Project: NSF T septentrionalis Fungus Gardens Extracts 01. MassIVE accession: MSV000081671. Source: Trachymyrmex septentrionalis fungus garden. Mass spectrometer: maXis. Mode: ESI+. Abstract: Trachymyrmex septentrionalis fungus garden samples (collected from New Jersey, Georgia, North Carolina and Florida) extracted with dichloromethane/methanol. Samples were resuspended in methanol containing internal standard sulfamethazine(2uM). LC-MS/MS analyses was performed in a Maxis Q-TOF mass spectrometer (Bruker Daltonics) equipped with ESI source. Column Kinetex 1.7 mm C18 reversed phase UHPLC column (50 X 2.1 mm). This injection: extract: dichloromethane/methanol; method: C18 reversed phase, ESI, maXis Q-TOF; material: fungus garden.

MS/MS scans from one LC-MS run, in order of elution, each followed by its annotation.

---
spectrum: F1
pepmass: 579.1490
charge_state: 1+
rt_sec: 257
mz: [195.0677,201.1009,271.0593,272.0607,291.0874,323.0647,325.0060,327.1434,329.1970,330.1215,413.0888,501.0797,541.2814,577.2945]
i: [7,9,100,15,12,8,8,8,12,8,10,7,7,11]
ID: Main product ions: 291.0874 C15H15O6+, 271.0593 C15H11O5+. Ion formula C30H27O12+; adduct and structure open.

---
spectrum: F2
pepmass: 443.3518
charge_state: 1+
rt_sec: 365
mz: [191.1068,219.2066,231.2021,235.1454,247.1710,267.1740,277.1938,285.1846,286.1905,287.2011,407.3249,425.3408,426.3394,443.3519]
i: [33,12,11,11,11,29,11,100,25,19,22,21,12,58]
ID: Main product ions: 285.1846 C19H25O2+, 191.1068 C12H15O2+. Ion formula C29H47O3+; adduct and structure open. Class: Steroids and steroid derivatives.

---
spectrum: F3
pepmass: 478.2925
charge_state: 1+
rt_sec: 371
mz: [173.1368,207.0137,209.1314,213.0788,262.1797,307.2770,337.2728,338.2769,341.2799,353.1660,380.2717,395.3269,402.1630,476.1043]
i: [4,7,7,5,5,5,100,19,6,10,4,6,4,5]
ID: Fragments: 337.2728 C21H37O3+, 262.1797 C16H24NO2+, 209.1314 C16H17+. lysophosphatidylethanolamine; LPE 18:2; C23H44NO7P; [M+H]+.

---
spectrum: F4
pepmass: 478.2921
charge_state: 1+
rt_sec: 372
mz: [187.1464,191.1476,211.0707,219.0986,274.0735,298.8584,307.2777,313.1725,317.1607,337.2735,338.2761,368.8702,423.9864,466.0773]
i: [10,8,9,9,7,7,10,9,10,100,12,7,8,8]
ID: Level 3: LPE 18:2 | C23H44NO7P | [M+H]+.

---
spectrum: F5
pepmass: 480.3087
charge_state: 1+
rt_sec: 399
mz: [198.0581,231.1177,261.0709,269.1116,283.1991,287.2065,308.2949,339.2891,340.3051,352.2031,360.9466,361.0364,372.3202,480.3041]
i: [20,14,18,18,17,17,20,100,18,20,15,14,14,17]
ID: Peaks explained: 339.2891 C21H39O3+, 308.2949 C20H38NO+. [M+H]+ of LPE 18:1, C23H46NO7P (rule-based lipid annotation).

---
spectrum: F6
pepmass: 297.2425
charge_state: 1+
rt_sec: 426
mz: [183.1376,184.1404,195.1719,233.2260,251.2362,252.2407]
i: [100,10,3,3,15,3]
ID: C18H33O3+; most likely C18H32O3 as [M+H]+. No structure assigned.

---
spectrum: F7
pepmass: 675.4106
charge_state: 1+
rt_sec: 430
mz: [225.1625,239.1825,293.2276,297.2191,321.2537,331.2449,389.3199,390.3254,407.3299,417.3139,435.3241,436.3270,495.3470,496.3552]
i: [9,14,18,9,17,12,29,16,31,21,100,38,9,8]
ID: Assigned ions: 495.3470 C32H47O4+, 435.3241 C30H43O2+, 417.3139 C30H41O+, 407.3299 C29H43O+, 389.3199 C29H41+, 225.1625 C17H21+. Ion formula C38H59O10+; adduct and structure open.

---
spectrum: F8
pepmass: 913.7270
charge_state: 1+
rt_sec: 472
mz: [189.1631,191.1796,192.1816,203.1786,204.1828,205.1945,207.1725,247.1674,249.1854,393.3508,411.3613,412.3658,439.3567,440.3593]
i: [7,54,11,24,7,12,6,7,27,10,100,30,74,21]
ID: Main product ions: 439.3567 C30H47O2+, 411.3613 C29H47O+, 249.1854 C16H25O2+, 205.1945 C15H25+, 203.1786 C15H23+, 191.1796 C14H23+. Ion formula C60H97O6+; adduct and structure open.

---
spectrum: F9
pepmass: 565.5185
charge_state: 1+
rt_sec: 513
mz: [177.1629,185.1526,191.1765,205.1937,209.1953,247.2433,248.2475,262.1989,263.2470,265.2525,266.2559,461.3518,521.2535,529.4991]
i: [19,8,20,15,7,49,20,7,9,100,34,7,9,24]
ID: Ion formula C36H69O4+; adduct and structure open. Class: Fatty Acyls.

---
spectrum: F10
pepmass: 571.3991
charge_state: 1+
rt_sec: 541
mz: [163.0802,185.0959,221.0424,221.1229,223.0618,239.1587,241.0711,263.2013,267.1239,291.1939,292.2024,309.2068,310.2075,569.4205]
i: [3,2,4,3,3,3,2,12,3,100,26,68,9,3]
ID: Main product ions: 309.2068 C18H29O4+, 291.1939 C18H27O3+, 263.2013 C17H27O2+. C35H55O6+; most likely C35H54O6 as [M+H]+. No structure assigned.
Candidates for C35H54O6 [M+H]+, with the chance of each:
- CCCCCCCCCCCc1cc(O)cc(O)c1C(=O)OC(CCC)CCCCCCCc1cc(O)cc(O)c1, p=0.10
- something else, p=0.90

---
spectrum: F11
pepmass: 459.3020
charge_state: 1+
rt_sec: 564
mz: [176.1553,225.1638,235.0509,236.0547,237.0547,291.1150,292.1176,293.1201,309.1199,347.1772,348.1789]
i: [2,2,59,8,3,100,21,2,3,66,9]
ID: Fragment formulas: 347.1772 C20H28O3P+, 291.1150 C16H20O3P+, 235.0509 C12H12O3P+. C28H44O3P+; most likely C28H43O3P as [M+H]+. No structure assigned. Class: Benzene and substituted derivatives.
Candidates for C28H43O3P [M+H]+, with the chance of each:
- bis(2,4-ditert-butylphenyl) hydrogen phosphite, CC(C)(C)c1ccc(OP(O)Oc2ccc(C(C)(C)C)cc2C(C)(C)C)c(C(C)(C)C)c1, p=0.49
- bis(3,5-ditert-butylphenyl) hydrogen phosphite, CC(C)(C)c1cc(OP(O)Oc2cc(C(C)(C)C)cc(C(C)(C)C)c2)cc(C(C)(C)C)c1, p=0.03
- bis(3,4-ditert-butylphenyl) hydrogen phosphite, CC(C)(C)c1ccc(OP(O)Oc2ccc(C(C)(C)C)c(C(C)(C)C)c2)cc1C(C)(C)C, p=0.03
- something else, p=0.45
